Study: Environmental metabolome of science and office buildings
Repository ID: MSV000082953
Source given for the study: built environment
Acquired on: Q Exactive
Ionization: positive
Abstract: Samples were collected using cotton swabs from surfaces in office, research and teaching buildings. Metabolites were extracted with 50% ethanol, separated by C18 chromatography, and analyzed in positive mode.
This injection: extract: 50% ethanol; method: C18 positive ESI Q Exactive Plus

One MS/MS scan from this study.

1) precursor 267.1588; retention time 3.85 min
267.157 999 precursor
105.033 850 C7H5O+ (C8H18O3 lost)
249.148 604 C15H21O3+ (H2O lost)
151.075 464 C9H11O2+ (C6H12O2 lost)
209.117 454 C12H17O3+ (C3H6O lost)
99.044 451 C5H7O2+ (C10H16O2 lost)
152.083 417 C9H12O2+•
231.138 364 C15H19O2+ (2 H2O lost)
166.062 318 C9H10O3+•
249.112 300
Result: Composition C15H23O4+; not identified further.
